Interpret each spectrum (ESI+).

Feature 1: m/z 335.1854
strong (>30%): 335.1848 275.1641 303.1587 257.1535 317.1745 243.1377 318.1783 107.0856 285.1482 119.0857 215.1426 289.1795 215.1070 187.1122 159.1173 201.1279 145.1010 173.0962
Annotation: Ion formula C19H27O5+; adduct and structure open. Retention 9.4 min.
Peak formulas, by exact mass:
  m/z 107.0856 C8H11+
  m/z 119.0857 C9H11+
  m/z 145.1010 C11H13+
  m/z 159.1173 C12H15+
  m/z 173.0962 C12H13O+
  m/z 187.1122 C13H15O+
  m/z 201.1279 C14H17O+
  m/z 215.1070 C14H15O2+
  m/z 215.1426 C15H19O+
  m/z 243.1377 C16H19O2+ loss of C3H8O3
  m/z 257.1535 C17H21O2+ loss of C2H6O3
  m/z 275.1641 C17H23O3+ loss of C2H4O2
  m/z 285.1482 C18H21O3+ loss of CH6O2
  m/z 289.1795 C18H25O3+ loss of CH2O2
  m/z 303.1587 C18H23O4+ loss of CH4O
  m/z 317.1745 C19H25O4+ loss of H2O
  m/z 335.1848 C19H27O5+ (precursor)

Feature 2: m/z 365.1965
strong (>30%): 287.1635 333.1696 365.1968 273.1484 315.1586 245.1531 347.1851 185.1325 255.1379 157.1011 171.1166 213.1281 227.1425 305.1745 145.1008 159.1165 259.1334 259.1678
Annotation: C20H29O6+; most likely C20H28O6 as [M+H]+. No structure assigned. Retention 9.4 min.
Peak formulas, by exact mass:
  m/z 145.1008 C11H13+
  m/z 157.1011 C12H13+
  m/z 159.1165 C12H15+
  m/z 171.1166 C13H15+
  m/z 185.1325 C14H17+
  m/z 213.1281 C15H17O+
  m/z 227.1425 C16H19O+
  m/z 245.1531 C16H21O2+
  m/z 255.1379 C17H19O2+
  m/z 259.1334 C16H19O3+
  m/z 273.1484 C17H21O3+ loss of C3H8O3
  m/z 287.1635 C18H23O3+ loss of C2H6O3
  m/z 305.1745 C18H25O4+ loss of C2H4O2
  m/z 315.1586 C19H23O4+ loss of CH6O2
  m/z 333.1696 C19H25O5+ loss of CH4O
  m/z 347.1851 C20H27O5+ loss of H2O
  m/z 365.1968 C20H29O6+ (precursor)
Possible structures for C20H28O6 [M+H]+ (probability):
  COC(=O)CC1(CC=C(C)CCC=C(C)C(=O)OC)CC(=O)CCC1=O (7%)
  COC(=O)C(C)=CC12CC3(C)CC(C(=O)OC)(C1)CC(C(=O)OC)(C3)C2 (5%)
  something else (88%)

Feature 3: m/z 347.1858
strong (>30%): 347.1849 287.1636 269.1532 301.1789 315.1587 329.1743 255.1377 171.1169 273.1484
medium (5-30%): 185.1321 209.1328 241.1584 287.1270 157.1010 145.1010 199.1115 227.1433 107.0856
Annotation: Ion formula C20H27O5+; adduct and structure open. Retention 9.4 min.
Peak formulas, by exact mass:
  m/z 107.0856 C8H11+
  m/z 145.1010 C11H13+
  m/z 157.1010 C12H13+
  m/z 171.1169 C13H15+
  m/z 185.1321 C14H17+
  m/z 199.1115 C14H15O+
  m/z 209.1328 C16H17+
  m/z 227.1433 C16H19O+
  m/z 241.1584 C17H21O+
  m/z 255.1377 C17H19O2+ loss of C3H8O3
  m/z 269.1532 C18H21O2+ loss of C2H6O3
  m/z 273.1484 C17H21O3+ loss of C3H6O2
  m/z 287.1270 C17H19O4+ loss of C3H8O
  m/z 287.1636 C18H23O3+ loss of C2H4O2
  m/z 301.1789 C19H25O3+ loss of CH2O2
  m/z 315.1587 C19H23O4+ loss of CH4O
  m/z 329.1743 C20H25O4+ loss of H2O
  m/z 347.1849 C20H27O5+ (precursor)

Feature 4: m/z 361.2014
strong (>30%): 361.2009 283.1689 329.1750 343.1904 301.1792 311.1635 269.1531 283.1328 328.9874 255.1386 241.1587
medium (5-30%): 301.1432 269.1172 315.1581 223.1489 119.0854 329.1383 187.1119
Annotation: Ion formula C21H29O5+; adduct and structure open. Retention 9.4 min.
Peak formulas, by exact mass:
  m/z 119.0854 C9H11+
  m/z 187.1119 C13H15O+
  m/z 223.1489 C17H19+
  m/z 241.1587 C17H21O+
  m/z 255.1386 C17H19O2+
  m/z 269.1531 C18H21O2+ loss of C3H8O3
  m/z 283.1328 C18H19O3+ loss of C3H10O2
  m/z 283.1689 C19H23O2+ loss of C2H6O3
  m/z 301.1432 C18H21O4+ loss of C3H8O
  m/z 301.1792 C19H25O3+ loss of C2H4O2
  m/z 311.1635 C20H23O3+ loss of CH6O2
  m/z 315.1581 C19H23O4+ loss of C2H6O
  m/z 329.1750 C20H25O4+ loss of CH4O
  m/z 343.1904 C21H27O4+ loss of H2O
  m/z 361.2009 C21H29O5+ (precursor)

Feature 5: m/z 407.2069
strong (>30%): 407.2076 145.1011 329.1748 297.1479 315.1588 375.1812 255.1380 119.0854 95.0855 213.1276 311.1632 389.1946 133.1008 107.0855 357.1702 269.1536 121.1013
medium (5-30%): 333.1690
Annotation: Ion formula C22H31O7+; adduct and structure open. Retention 9.4 min.
Peak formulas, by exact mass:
  m/z 95.0855 C7H11+
  m/z 107.0855 C8H11+
  m/z 119.0854 C9H11+
  m/z 121.1013 C9H13+
  m/z 133.1008 C10H13+
  m/z 145.1011 C11H13+
  m/z 213.1276 C15H17O+
  m/z 255.1380 C17H19O2+
  m/z 269.1536 C18H21O2+
  m/z 297.1479 C19H21O3+
  m/z 311.1632 C20H23O3+ loss of C2H8O4
  m/z 315.1588 C19H23O4+ loss of C3H8O3
  m/z 329.1748 C20H25O4+ loss of C2H6O3
  m/z 333.1690 C19H25O5+ loss of C3H6O2
  m/z 357.1702 C21H25O5+ loss of CH6O2
  m/z 375.1812 C21H27O6+ loss of CH4O
  m/z 389.1946 C22H29O6+ loss of H2O
  m/z 407.2076 C22H31O7+ (precursor)

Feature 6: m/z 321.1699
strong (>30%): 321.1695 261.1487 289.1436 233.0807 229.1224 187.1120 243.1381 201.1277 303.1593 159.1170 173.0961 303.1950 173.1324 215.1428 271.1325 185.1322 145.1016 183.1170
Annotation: Ion formula C18H25O5+; adduct and structure open. Retention 9.5 min.
Peak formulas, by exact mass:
  m/z 145.1016 C11H13+
  m/z 159.1170 C12H15+
  m/z 173.0961 C12H13O+
  m/z 173.1324 C13H17+
  m/z 183.1170 C14H15+
  m/z 185.1322 C14H17+
  m/z 187.1120 C13H15O+
  m/z 201.1277 C14H17O+
  m/z 215.1428 C15H19O+
  m/z 229.1224 C15H17O2+ loss of C3H8O3
  m/z 233.0807 C13H13O4+ loss of C5H12O
  m/z 243.1381 C16H19O2+ loss of C2H6O3
  m/z 261.1487 C16H21O3+ loss of C2H4O2
  m/z 271.1325 C17H19O3+ loss of CH6O2
  m/z 289.1436 C17H21O4+ loss of CH4O
  m/z 303.1593 C18H23O4+ loss of H2O
  m/z 321.1695 C18H25O5+ (precursor)

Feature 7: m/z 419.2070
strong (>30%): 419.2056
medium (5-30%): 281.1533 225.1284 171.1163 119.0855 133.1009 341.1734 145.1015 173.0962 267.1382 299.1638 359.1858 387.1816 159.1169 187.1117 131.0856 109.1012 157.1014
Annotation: Ion formula C23H31O7+; adduct and structure open. Retention 9.5 min.
Peak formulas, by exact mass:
  m/z 109.1012 C8H13+
  m/z 119.0855 C9H11+
  m/z 131.0856 C10H11+
  m/z 133.1009 C10H13+
  m/z 145.1015 C11H13+
  m/z 157.1014 C12H13+
  m/z 159.1169 C12H15+
  m/z 171.1163 C13H15+
  m/z 173.0962 C12H13O+
  m/z 187.1117 C13H15O+
  m/z 225.1284 C16H17O+
  m/z 267.1382 C18H19O2+
  m/z 281.1533 C19H21O2+
  m/z 299.1638 C19H23O3+
  m/z 341.1734 C21H25O4+ loss of C2H6O3
  m/z 359.1858 C21H27O5+ loss of C2H4O2
  m/z 387.1816 C22H27O6+ loss of CH4O
  m/z 419.2056 C23H31O7+ (precursor)

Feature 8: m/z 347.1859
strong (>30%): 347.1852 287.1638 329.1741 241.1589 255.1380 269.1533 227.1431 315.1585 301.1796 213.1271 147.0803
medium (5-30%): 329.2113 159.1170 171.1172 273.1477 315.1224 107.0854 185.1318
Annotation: Ion formula C20H27O5+; adduct and structure open. Retention 9.5 min.
Peak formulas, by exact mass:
  m/z 107.0854 C8H11+
  m/z 147.0803 C10H11O+
  m/z 159.1170 C12H15+
  m/z 171.1172 C13H15+
  m/z 185.1318 C14H17+
  m/z 213.1271 C15H17O+
  m/z 227.1431 C16H19O+
  m/z 241.1589 C17H21O+
  m/z 255.1380 C17H19O2+ loss of C3H8O3
  m/z 269.1533 C18H21O2+ loss of C2H6O3
  m/z 273.1477 C17H21O3+ loss of C3H6O2
  m/z 287.1638 C18H23O3+ loss of C2H4O2
  m/z 301.1796 C19H25O3+ loss of CH2O2
  m/z 315.1585 C19H23O4+ loss of CH4O
  m/z 329.1741 C20H25O4+ loss of H2O
  m/z 347.1852 C20H27O5+ (precursor)

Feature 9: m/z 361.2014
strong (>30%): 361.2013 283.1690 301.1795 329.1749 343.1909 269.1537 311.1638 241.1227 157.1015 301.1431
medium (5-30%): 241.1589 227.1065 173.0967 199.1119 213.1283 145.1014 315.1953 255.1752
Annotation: Ion formula C21H29O5+; adduct and structure open. Retention 9.5 min.
Peak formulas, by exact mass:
  m/z 145.1014 C11H13+
  m/z 157.1015 C12H13+
  m/z 173.0967 C12H13O+
  m/z 199.1119 C14H15O+
  m/z 213.1283 C15H17O+
  m/z 227.1065 C15H15O2+
  m/z 241.1227 C16H17O2+
  m/z 241.1589 C17H21O+
  m/z 255.1752 C18H23O+
  m/z 269.1537 C18H21O2+ loss of C3H8O3
  m/z 283.1690 C19H23O2+ loss of C2H6O3
  m/z 301.1431 C18H21O4+ loss of C3H8O
  m/z 301.1795 C19H25O3+ loss of C2H4O2
  m/z 311.1638 C20H23O3+ loss of CH6O2
  m/z 315.1953 C20H27O3+ loss of CH2O2
  m/z 329.1749 C20H25O4+ loss of CH4O
  m/z 343.1909 C21H27O4+ loss of H2O
  m/z 361.2013 C21H29O5+ (precursor)

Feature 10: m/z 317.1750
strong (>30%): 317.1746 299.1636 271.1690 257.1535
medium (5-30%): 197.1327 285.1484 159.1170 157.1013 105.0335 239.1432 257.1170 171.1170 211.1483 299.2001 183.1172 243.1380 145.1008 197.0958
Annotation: Ion formula C19H25O4+; adduct and structure open. Retention 9.5 min.
Peak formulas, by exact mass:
  m/z 105.0335 C7H5O+
  m/z 145.1008 C11H13+
  m/z 157.1013 C12H13+
  m/z 159.1170 C12H15+
  m/z 171.1170 C13H15+
  m/z 183.1172 C14H15+
  m/z 197.0958 C14H13O+
  m/z 197.1327 C15H17+
  m/z 211.1483 C16H19+
  m/z 239.1432 C17H19O+ loss of C2H6O3
  m/z 243.1380 C16H19O2+ loss of C3H6O2
  m/z 257.1170 C16H17O3+ loss of C3H8O
  m/z 257.1535 C17H21O2+ loss of C2H4O2
  m/z 271.1690 C18H23O2+ loss of CH2O2
  m/z 285.1484 C18H21O3+ loss of CH4O
  m/z 299.1636 C19H23O3+ loss of H2O
  m/z 317.1746 C19H25O4+ (precursor)

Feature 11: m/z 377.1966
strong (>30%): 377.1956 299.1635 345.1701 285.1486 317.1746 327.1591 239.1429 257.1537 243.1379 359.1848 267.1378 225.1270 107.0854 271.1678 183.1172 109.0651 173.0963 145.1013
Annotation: C21H29O6+; most likely C21H28O6 as [M+H]+. No structure assigned. Likely class: Prenol lipids. Retention 9.5 min.
Peak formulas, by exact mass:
  m/z 107.0854 C8H11+
  m/z 109.0651 C7H9O+
  m/z 145.1013 C11H13+
  m/z 173.0963 C12H13O+
  m/z 183.1172 C14H15+
  m/z 225.1270 C16H17O+
  m/z 239.1429 C17H19O+
  m/z 243.1379 C16H19O2+
  m/z 257.1537 C17H21O2+
  m/z 267.1378 C18H19O2+
  m/z 285.1486 C18H21O3+ loss of C3H8O3
  m/z 299.1635 C19H23O3+ loss of C2H6O3
  m/z 317.1746 C19H25O4+ loss of C2H4O2
  m/z 327.1591 C20H23O4+ loss of CH6O2
  m/z 345.1701 C20H25O5+ loss of CH4O
  m/z 359.1848 C21H27O5+ loss of H2O
  m/z 377.1956 C21H29O6+ (precursor)

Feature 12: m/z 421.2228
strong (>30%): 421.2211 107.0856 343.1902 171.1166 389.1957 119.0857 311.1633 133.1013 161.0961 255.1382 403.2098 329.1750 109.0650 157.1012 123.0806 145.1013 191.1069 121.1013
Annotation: C23H33O7+; most likely C23H32O7 as [M+H]+. No structure assigned. Retention 9.6 min.
Peak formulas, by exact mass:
  m/z 107.0856 C8H11+
  m/z 109.0650 C7H9O+
  m/z 119.0857 C9H11+
  m/z 121.1013 C9H13+
  m/z 123.0806 C8H11O+
  m/z 133.1013 C10H13+
  m/z 145.1013 C11H13+
  m/z 157.1012 C12H13+
  m/z 161.0961 C11H13O+
  m/z 171.1166 C13H15+
  m/z 191.1069 C12H15O2+
  m/z 255.1382 C17H19O2+
  m/z 311.1633 C20H23O3+
  m/z 329.1750 C20H25O4+ loss of C3H8O3
  m/z 343.1902 C21H27O4+ loss of C2H6O3
  m/z 389.1957 C22H29O6+ loss of CH4O
  m/z 403.2098 C23H31O6+ loss of H2O
  m/z 421.2211 C23H33O7+ (precursor)

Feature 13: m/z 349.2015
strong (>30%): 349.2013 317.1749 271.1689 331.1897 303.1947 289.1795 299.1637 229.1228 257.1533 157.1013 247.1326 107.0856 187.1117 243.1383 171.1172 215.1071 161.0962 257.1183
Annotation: Ion formula C20H29O5+; adduct and structure open. Retention 9.6 min.
Peak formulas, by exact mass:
  m/z 107.0856 C8H11+
  m/z 157.1013 C12H13+
  m/z 161.0962 C11H13O+
  m/z 171.1172 C13H15+
  m/z 187.1117 C13H15O+
  m/z 215.1071 C14H15O2+
  m/z 229.1228 C15H17O2+
  m/z 243.1383 C16H19O2+
  m/z 247.1326 C15H19O3+
  m/z 257.1533 C17H21O2+ loss of C3H8O3
  m/z 271.1689 C18H23O2+ loss of C2H6O3
  m/z 289.1795 C18H25O3+ loss of C2H4O2
  m/z 299.1637 C19H23O3+ loss of CH6O2
  m/z 303.1947 C19H27O3+ loss of CH2O2
  m/z 317.1749 C19H25O4+ loss of CH4O
  m/z 331.1897 C20H27O4+ loss of H2O
  m/z 349.2013 C20H29O5+ (precursor)

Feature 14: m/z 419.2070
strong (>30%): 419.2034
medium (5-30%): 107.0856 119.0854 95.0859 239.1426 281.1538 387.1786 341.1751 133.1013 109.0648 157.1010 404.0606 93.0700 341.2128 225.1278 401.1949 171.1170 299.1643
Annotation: Ion formula C23H31O7+; adduct and structure open. Retention 9.6 min.
Peak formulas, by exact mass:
  m/z 93.0700 C7H9+
  m/z 95.0859 C7H11+
  m/z 107.0856 C8H11+
  m/z 109.0648 C7H9O+
  m/z 119.0854 C9H11+
  m/z 133.1013 C10H13+
  m/z 157.1010 C12H13+
  m/z 171.1170 C13H15+
  m/z 225.1278 C16H17O+
  m/z 239.1426 C17H19O+
  m/z 281.1538 C19H21O2+
  m/z 299.1643 C19H23O3+
  m/z 341.1751 C21H25O4+ loss of C2H6O3
  m/z 341.2128 C22H29O3+ loss of CH2O4
  m/z 387.1786 C22H27O6+ loss of CH4O
  m/z 401.1949 C23H29O6+ loss of H2O
  m/z 419.2034 C23H31O7+ (precursor)

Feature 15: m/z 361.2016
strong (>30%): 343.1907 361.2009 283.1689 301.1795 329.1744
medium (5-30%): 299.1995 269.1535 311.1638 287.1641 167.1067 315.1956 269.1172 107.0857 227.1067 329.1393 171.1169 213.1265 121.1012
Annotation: Ion formula C21H29O5+; adduct and structure open. Retention 9.6 min.
Peak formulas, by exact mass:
  m/z 107.0857 C8H11+
  m/z 121.1012 C9H13+
  m/z 167.1067 C10H15O2+
  m/z 171.1169 C13H15+
  m/z 213.1265 C15H17O+
  m/z 227.1067 C15H15O2+
  m/z 269.1535 C18H21O2+ loss of C3H8O3
  m/z 283.1689 C19H23O2+ loss of C2H6O3
  m/z 287.1641 C18H23O3+ loss of C3H6O2
  m/z 299.1995 C20H27O2+ loss of CH2O3
  m/z 301.1795 C19H25O3+ loss of C2H4O2
  m/z 311.1638 C20H23O3+ loss of CH6O2
  m/z 315.1956 C20H27O3+ loss of CH2O2
  m/z 329.1744 C20H25O4+ loss of CH4O
  m/z 343.1907 C21H27O4+ loss of H2O
  m/z 361.2009 C21H29O5+ (precursor)

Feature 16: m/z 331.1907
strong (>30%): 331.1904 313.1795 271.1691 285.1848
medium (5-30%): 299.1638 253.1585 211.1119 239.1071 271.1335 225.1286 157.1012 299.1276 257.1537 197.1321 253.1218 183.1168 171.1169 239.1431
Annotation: Ion formula C20H27O4+; adduct and structure open. Retention 9.6 min.
Peak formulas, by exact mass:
  m/z 157.1012 C12H13+
  m/z 171.1169 C13H15+
  m/z 183.1168 C14H15+
  m/z 197.1321 C15H17+
  m/z 211.1119 C15H15O+
  m/z 225.1286 C16H17O+
  m/z 239.1431 C17H19O+ loss of C3H8O3
  m/z 253.1218 C17H17O2+ loss of C3H10O2
  m/z 253.1585 C18H21O+ loss of C2H6O3
  m/z 257.1537 C17H21O2+ loss of C3H6O2
  m/z 271.1335 C17H19O3+ loss of C3H8O
  m/z 271.1691 C18H23O2+ loss of C2H4O2
  m/z 285.1848 C19H25O2+ loss of CH2O2
  m/z 299.1638 C19H23O3+ loss of CH4O
  m/z 313.1795 C20H25O3+ loss of H2O
  m/z 331.1904 C20H27O4+ (precursor)

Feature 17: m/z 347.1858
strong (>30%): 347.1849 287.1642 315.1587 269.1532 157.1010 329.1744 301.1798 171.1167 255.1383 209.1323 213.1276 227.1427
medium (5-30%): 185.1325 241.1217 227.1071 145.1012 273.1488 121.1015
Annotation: Ion formula C20H27O5+; adduct and structure open. Retention 9.6 min.
Peak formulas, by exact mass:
  m/z 121.1015 C9H13+
  m/z 145.1012 C11H13+
  m/z 157.1010 C12H13+
  m/z 171.1167 C13H15+
  m/z 185.1325 C14H17+
  m/z 209.1323 C16H17+
  m/z 213.1276 C15H17O+
  m/z 227.1071 C15H15O2+
  m/z 227.1427 C16H19O+
  m/z 241.1217 C16H17O2+
  m/z 255.1383 C17H19O2+ loss of C3H8O3
  m/z 269.1532 C18H21O2+ loss of C2H6O3
  m/z 273.1488 C17H21O3+ loss of C3H6O2
  m/z 287.1642 C18H23O3+ loss of C2H4O2
  m/z 301.1798 C19H25O3+ loss of CH2O2
  m/z 315.1587 C19H23O4+ loss of CH4O
  m/z 329.1744 C20H25O4+ loss of H2O
  m/z 347.1849 C20H27O5+ (precursor)

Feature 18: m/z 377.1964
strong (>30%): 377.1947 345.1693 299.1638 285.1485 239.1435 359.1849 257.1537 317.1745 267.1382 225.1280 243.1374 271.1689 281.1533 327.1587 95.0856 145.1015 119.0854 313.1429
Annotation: C21H29O6+; most likely C21H28O6 as [M+H]+. No structure assigned. Likely class: Prenol lipids. Retention 9.7 min.
Peak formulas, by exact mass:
  m/z 95.0856 C7H11+
  m/z 119.0854 C9H11+
  m/z 145.1015 C11H13+
  m/z 225.1280 C16H17O+
  m/z 239.1435 C17H19O+
  m/z 243.1374 C16H19O2+
  m/z 257.1537 C17H21O2+
  m/z 267.1382 C18H19O2+
  m/z 271.1689 C18H23O2+
  m/z 281.1533 C19H21O2+ loss of C2H8O4
  m/z 285.1485 C18H21O3+ loss of C3H8O3
  m/z 299.1638 C19H23O3+ loss of C2H6O3
  m/z 313.1429 C19H21O4+ loss of C2H8O2
  m/z 317.1745 C19H25O4+ loss of C2H4O2
  m/z 327.1587 C20H23O4+ loss of CH6O2
  m/z 345.1693 C20H25O5+ loss of CH4O
  m/z 359.1849 C21H27O5+ loss of H2O
  m/z 377.1947 C21H29O6+ (precursor)

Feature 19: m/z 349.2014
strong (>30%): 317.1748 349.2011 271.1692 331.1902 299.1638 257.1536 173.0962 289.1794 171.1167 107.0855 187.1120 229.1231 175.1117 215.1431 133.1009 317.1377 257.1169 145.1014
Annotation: Ion formula C20H29O5+; adduct and structure open. Retention 9.7 min.
Peak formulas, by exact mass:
  m/z 107.0855 C8H11+
  m/z 133.1009 C10H13+
  m/z 145.1014 C11H13+
  m/z 171.1167 C13H15+
  m/z 173.0962 C12H13O+
  m/z 175.1117 C12H15O+
  m/z 187.1120 C13H15O+
  m/z 215.1431 C15H19O+
  m/z 229.1231 C15H17O2+
  m/z 257.1536 C17H21O2+ loss of C3H8O3
  m/z 271.1692 C18H23O2+ loss of C2H6O3
  m/z 289.1794 C18H25O3+ loss of C2H4O2
  m/z 299.1638 C19H23O3+ loss of CH6O2
  m/z 317.1748 C19H25O4+ loss of CH4O
  m/z 331.1902 C20H27O4+ loss of H2O
  m/z 349.2011 C20H29O5+ (precursor)

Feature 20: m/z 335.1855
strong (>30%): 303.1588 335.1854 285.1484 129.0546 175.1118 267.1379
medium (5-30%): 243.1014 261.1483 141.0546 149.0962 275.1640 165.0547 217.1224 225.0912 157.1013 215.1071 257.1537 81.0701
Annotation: Ion formula C19H27O5+; adduct and structure open. Retention 9.7 min.
Peak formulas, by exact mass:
  m/z 81.0701 C6H9+
  m/z 129.0546 C6H9O3+
  m/z 141.0546 C7H9O3+
  m/z 149.0962 C10H13O+
  m/z 157.1013 C12H13+
  m/z 165.0547 C9H9O3+
  m/z 175.1118 C12H15O+
  m/z 215.1071 C14H15O2+
  m/z 217.1224 C14H17O2+
  m/z 257.1537 C17H21O2+ loss of C2H6O3
  m/z 261.1483 C16H21O3+ loss of C3H6O2
  m/z 267.1379 C18H19O2+ loss of CH8O3
  m/z 275.1640 C17H23O3+ loss of C2H4O2
  m/z 285.1484 C18H21O3+ loss of CH6O2
  m/z 303.1588 C18H23O4+ loss of CH4O
  m/z 335.1854 C19H27O5+ (precursor)

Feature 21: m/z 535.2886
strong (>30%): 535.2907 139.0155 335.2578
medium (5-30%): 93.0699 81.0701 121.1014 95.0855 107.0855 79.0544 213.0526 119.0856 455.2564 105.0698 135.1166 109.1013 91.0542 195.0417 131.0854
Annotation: C27H44NaO9+; most likely C27H44O9 as [M+Na]+. No structure assigned. This ion alone may not settle the call. Retention 9.8 min.
Peak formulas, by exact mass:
  m/z 79.0544 C6H7+
  m/z 81.0701 C6H9+
  m/z 91.0542 C7H7+
  m/z 93.0699 C7H9+
  m/z 95.0855 C7H11+
  m/z 105.0698 C8H9+
  m/z 107.0855 C8H11+
  m/z 109.1013 C8H13+
  m/z 119.0856 C9H11+
  m/z 121.1014 C9H13+
  m/z 131.0854 C10H11+
  m/z 135.1166 C10H15+
  m/z 213.0526 C11H10NaO3+
  m/z 335.2578 C21H35O3+
  m/z 535.2907 C27H44NaO9+ (precursor)

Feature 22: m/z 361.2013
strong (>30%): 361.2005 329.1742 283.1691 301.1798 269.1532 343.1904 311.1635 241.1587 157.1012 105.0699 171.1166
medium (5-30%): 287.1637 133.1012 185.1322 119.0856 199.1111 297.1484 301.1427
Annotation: Ion formula C21H29O5+; adduct and structure open. Retention 9.8 min.
Peak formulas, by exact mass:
  m/z 105.0699 C8H9+
  m/z 119.0856 C9H11+
  m/z 133.1012 C10H13+
  m/z 157.1012 C12H13+
  m/z 171.1166 C13H15+
  m/z 185.1322 C14H17+
  m/z 199.1111 C14H15O+
  m/z 241.1587 C17H21O+
  m/z 269.1532 C18H21O2+ loss of C3H8O3
  m/z 283.1691 C19H23O2+ loss of C2H6O3
  m/z 287.1637 C18H23O3+ loss of C3H6O2
  m/z 297.1484 C19H21O3+ loss of C2H8O2
  m/z 301.1427 C18H21O4+ loss of C3H8O
  m/z 301.1798 C19H25O3+ loss of C2H4O2
  m/z 311.1635 C20H23O3+ loss of CH6O2
  m/z 329.1742 C20H25O4+ loss of CH4O
  m/z 343.1904 C21H27O4+ loss of H2O
  m/z 361.2005 C21H29O5+ (precursor)

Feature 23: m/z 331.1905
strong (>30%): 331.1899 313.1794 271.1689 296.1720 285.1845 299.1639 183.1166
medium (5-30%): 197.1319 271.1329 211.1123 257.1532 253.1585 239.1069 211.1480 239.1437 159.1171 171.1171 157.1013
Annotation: Ion formula C20H27O4+; adduct and structure open. Retention 9.8 min.
Peak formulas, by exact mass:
  m/z 157.1013 C12H13+
  m/z 159.1171 C12H15+
  m/z 171.1171 C13H15+
  m/z 183.1166 C14H15+
  m/z 197.1319 C15H17+
  m/z 211.1123 C15H15O+
  m/z 211.1480 C16H19+
  m/z 239.1437 C17H19O+ loss of C3H8O3
  m/z 253.1585 C18H21O+ loss of C2H6O3
  m/z 257.1532 C17H21O2+ loss of C3H6O2
  m/z 271.1329 C17H19O3+ loss of C3H8O
  m/z 271.1689 C18H23O2+ loss of C2H4O2
  m/z 285.1845 C19H25O2+ loss of CH2O2
  m/z 299.1639 C19H23O3+ loss of CH4O
  m/z 313.1794 C20H25O3+ loss of H2O
  m/z 331.1899 C20H27O4+ (precursor)

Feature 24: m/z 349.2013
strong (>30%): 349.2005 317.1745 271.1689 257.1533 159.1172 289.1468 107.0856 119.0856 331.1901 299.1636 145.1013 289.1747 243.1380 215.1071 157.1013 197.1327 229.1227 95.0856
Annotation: Ion formula C20H29O5+; adduct and structure open. Retention 9.8 min.
Peak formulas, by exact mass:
  m/z 95.0856 C7H11+
  m/z 107.0856 C8H11+
  m/z 119.0856 C9H11+
  m/z 145.1013 C11H13+
  m/z 157.1013 C12H13+
  m/z 159.1172 C12H15+
  m/z 197.1327 C15H17+
  m/z 215.1071 C14H15O2+
  m/z 229.1227 C15H17O2+
  m/z 243.1380 C16H19O2+
  m/z 257.1533 C17H21O2+ loss of C3H8O3
  m/z 271.1689 C18H23O2+ loss of C2H6O3
  m/z 299.1636 C19H23O3+ loss of CH6O2
  m/z 317.1745 C19H25O4+ loss of CH4O
  m/z 331.1901 C20H27O4+ loss of H2O
  m/z 349.2005 C20H29O5+ (precursor)

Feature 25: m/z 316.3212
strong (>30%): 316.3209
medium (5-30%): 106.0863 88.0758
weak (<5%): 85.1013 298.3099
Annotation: Ion formula C19H42NO2+; adduct and structure open. Retention 9.8 min.
Peak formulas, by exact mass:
  m/z 85.1013 C6H13+
  m/z 298.3099 C19H40NO+ loss of H2O
  m/z 316.3209 C19H42NO2+ (precursor)

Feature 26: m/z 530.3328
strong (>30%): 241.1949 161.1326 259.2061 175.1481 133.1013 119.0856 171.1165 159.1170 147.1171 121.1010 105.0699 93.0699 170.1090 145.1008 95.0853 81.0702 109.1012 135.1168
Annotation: C27H48NO9+; most likely C27H44O9 as [M+NH4]+. No structure assigned. Retention 9.9 min.
Peak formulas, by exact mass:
  m/z 81.0702 C6H9+
  m/z 93.0699 C7H9+
  m/z 95.0853 C7H11+
  m/z 105.0699 C8H9+
  m/z 109.1012 C8H13+
  m/z 119.0856 C9H11+
  m/z 121.1010 C9H13+
  m/z 133.1013 C10H13+
  m/z 135.1168 C10H15+
  m/z 145.1008 C11H13+
  m/z 147.1171 C11H15+
  m/z 159.1170 C12H15+
  m/z 161.1326 C12H17+
  m/z 170.1090 C13H14+•
  m/z 171.1165 C13H15+
  m/z 175.1481 C13H19+
  m/z 241.1949 C18H25+
  m/z 259.2061 C18H27O+

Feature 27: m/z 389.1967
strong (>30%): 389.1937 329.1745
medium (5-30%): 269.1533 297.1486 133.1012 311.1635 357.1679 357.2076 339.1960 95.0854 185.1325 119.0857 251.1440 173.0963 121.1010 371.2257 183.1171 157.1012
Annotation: Ion formula C22H29O6+; adduct and structure open. Retention 9.9 min.
Peak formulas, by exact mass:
  m/z 95.0854 C7H11+
  m/z 119.0857 C9H11+
  m/z 121.1010 C9H13+
  m/z 133.1012 C10H13+
  m/z 157.1012 C12H13+
  m/z 173.0963 C12H13O+
  m/z 183.1171 C14H15+
  m/z 185.1325 C14H17+
  m/z 251.1440 C18H19O+
  m/z 269.1533 C18H21O2+
  m/z 297.1486 C19H21O3+ loss of C3H8O3
  m/z 311.1635 C20H23O3+ loss of C2H6O3
  m/z 329.1745 C20H25O4+ loss of C2H4O2
  m/z 389.1937 C22H29O6+ (precursor)

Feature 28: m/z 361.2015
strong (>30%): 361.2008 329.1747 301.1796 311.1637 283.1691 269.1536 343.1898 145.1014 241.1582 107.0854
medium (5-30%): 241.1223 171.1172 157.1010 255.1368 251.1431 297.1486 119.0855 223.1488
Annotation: Ion formula C21H29O5+; adduct and structure open. Retention 9.9 min.
Peak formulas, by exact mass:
  m/z 107.0854 C8H11+
  m/z 119.0855 C9H11+
  m/z 145.1014 C11H13+
  m/z 157.1010 C12H13+
  m/z 171.1172 C13H15+
  m/z 223.1488 C17H19+
  m/z 241.1223 C16H17O2+
  m/z 241.1582 C17H21O+
  m/z 251.1431 C18H19O+
  m/z 255.1368 C17H19O2+
  m/z 269.1536 C18H21O2+ loss of C3H8O3
  m/z 283.1691 C19H23O2+ loss of C2H6O3
  m/z 297.1486 C19H21O3+ loss of C2H8O2
  m/z 301.1796 C19H25O3+ loss of C2H4O2
  m/z 311.1637 C20H23O3+ loss of CH6O2
  m/z 329.1747 C20H25O4+ loss of CH4O
  m/z 343.1898 C21H27O4+ loss of H2O
  m/z 361.2008 C21H29O5+ (precursor)

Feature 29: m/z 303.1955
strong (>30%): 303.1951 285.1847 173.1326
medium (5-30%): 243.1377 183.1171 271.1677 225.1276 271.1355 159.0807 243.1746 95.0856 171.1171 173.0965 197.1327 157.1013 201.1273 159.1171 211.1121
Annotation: Ion formula C19H27O3+; adduct and structure open. Retention 9.9 min.
Peak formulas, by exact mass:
  m/z 95.0856 C7H11+
  m/z 157.1013 C12H13+
  m/z 159.0807 C11H11O+
  m/z 159.1171 C12H15+
  m/z 171.1171 C13H15+
  m/z 173.0965 C12H13O+
  m/z 173.1326 C13H17+
  m/z 183.1171 C14H15+
  m/z 197.1327 C15H17+
  m/z 201.1273 C14H17O+
  m/z 225.1276 C16H17O+ loss of C3H10O2
  m/z 243.1377 C16H19O2+ loss of C3H8O
  m/z 243.1746 C17H23O+ loss of C2H4O2
  m/z 285.1847 C19H25O2+ loss of H2O
  m/z 303.1951 C19H27O3+ (precursor)

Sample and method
Source given for the study: environmental samples
MS platform: Q Exactive
Run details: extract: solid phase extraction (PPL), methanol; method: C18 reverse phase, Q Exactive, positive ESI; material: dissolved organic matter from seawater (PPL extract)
Study: Lab ETNP 2017 and 2018
Repository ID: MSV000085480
